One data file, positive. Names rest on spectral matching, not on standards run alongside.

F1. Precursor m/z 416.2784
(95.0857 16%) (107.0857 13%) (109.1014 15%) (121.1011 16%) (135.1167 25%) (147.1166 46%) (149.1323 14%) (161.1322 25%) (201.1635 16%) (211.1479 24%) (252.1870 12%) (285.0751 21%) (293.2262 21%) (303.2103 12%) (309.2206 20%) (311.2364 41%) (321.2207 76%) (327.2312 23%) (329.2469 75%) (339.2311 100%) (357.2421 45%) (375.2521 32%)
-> Composition C25H38NO4+; not identified further. Elutes at 551 s.

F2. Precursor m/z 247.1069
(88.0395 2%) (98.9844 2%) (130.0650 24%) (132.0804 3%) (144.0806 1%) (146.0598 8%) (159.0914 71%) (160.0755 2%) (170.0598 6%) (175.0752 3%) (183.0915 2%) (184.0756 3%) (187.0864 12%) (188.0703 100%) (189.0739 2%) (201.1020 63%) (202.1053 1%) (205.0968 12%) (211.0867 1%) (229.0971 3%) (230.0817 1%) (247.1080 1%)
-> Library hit: N-Acetyltryptophan; C13H14N2O3; [M+H]+; C(=O)(O)C(Cc1c[nH]c2ccccc12)N=C(C)O. Compound class: Organic acids and derivatives / Carboxylic acids and derivatives. Elutes at 553 s.

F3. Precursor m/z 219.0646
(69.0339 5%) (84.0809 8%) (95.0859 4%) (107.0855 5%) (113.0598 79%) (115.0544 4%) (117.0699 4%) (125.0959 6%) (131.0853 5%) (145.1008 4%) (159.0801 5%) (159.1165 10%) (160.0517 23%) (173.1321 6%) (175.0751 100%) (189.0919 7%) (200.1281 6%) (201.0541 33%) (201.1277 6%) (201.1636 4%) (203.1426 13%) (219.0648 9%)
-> Ion C12H11O4+, likely [M+H]+ of C12H10O4; structure open. Elutes at 555 s.
Ranked candidates for C12H10O4 [M+H]+: 19% 4-hydroxy-7-methoxynaphthalene-2-carboxylic acid, COc1ccc2c(O)cc(C(=O)O)cc2c1 | 11% 8-hydroxy-4-methoxynaphthalene-2-carboxylic acid, COc1cc(C(=O)O)cc2c(O)cccc12 | 10% 4-hydroxy-8-methoxynaphthalene-2-carboxylic acid, COc1cccc2c(O)cc(C(=O)O)cc12 | 5% 4-hydroxy-6-methoxynaphthalene-1-carboxylic acid, COc1ccc2c(C(=O)O)ccc(O)c2c1 | 55% none of these

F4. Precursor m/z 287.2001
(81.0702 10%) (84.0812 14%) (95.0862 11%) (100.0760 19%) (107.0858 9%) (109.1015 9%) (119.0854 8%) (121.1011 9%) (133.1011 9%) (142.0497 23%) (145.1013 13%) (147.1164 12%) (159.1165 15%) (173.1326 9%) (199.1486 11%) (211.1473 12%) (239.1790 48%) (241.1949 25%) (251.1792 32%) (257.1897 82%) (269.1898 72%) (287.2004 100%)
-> Precursor ion composition C19H27O2+; no structure assigned. Elutes at 551 s.

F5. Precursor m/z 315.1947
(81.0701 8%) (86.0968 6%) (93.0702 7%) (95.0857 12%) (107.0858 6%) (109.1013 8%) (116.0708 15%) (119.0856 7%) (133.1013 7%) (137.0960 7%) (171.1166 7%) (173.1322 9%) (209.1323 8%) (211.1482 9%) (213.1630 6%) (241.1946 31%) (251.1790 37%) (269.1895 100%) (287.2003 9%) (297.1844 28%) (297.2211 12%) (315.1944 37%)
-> Composition C20H27O3+; not identified further. Elutes at 552 s.

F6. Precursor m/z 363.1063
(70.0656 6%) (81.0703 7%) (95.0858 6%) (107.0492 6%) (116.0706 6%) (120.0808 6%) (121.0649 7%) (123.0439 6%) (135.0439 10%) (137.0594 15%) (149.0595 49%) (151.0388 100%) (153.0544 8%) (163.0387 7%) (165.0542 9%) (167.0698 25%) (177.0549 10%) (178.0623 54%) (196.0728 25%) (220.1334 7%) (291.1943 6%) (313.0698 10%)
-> Ion C18H19O8+, likely [M+H]+ of C18H18O8; structure open. Elutes at 552 s.
Ranked candidates for C18H18O8 [M+H]+: 18% COc1cc(C(=O)C(CO)Oc2ccc(C(=O)O)cc2OC)ccc1O (in silico) | 82% none of these

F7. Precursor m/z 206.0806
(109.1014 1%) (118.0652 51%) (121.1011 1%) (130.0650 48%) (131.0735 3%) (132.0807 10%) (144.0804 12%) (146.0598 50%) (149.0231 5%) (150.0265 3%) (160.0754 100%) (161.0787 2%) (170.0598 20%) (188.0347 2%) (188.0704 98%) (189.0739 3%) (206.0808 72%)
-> [M+H]+, C11H11NO3, O=C(O)C(O)Cc1c[nH]c2ccccc12, Indolelactic acid [level 2]. Elutes at 556 s.

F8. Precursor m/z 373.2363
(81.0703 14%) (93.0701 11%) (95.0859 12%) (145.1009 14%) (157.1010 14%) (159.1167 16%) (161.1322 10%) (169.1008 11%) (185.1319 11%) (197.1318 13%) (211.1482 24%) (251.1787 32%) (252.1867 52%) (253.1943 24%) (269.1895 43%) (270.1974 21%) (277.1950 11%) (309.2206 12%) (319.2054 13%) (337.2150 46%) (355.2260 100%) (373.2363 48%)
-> Composition C23H33O4+; not identified further. Class: Steroids and steroid derivatives. Elutes at 554 s.

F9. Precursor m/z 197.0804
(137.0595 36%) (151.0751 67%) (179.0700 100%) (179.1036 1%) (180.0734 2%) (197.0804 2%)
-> Ion C10H13O4+, likely [M+H]+ of C10H12O4; structure open. Elutes at 553 s.
Ranked candidates for C10H12O4 [M+H]+: 47% Xanthoxylin, COc1cc(O)c(C(C)=O)c(OC)c1 | 53% none of these

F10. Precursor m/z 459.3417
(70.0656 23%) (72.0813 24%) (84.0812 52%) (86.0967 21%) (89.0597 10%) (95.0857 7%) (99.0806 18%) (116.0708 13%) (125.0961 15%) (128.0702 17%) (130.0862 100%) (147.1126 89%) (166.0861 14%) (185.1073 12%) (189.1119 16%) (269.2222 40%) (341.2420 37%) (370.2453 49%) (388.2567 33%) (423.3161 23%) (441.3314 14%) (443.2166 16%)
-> Tentative composition C24H47N2O6+. Elutes at 554 s.

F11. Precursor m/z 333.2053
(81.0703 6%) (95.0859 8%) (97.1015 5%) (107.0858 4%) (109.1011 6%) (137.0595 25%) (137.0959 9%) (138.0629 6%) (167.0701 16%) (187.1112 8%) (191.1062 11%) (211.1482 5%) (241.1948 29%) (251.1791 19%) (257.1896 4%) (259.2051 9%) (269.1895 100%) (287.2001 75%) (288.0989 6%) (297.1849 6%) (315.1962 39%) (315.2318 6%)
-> Composition C20H29O4+; not identified further. Elutes at 550 s.

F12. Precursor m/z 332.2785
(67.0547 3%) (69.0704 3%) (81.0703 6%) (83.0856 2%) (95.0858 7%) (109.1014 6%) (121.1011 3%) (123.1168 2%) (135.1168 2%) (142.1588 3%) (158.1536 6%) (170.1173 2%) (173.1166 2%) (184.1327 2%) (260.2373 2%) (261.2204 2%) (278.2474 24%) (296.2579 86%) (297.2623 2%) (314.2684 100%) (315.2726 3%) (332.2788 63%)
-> Ion C18H38NO4+, likely [M+H]+ of C18H37NO4; structure open. Elutes at 555 s.

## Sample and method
Organism or sample type: Mus musculus
Treatment: high-fat diet
Study: The effect of Hyperoside in High-fat Fed mus on Metabolism
MassIVE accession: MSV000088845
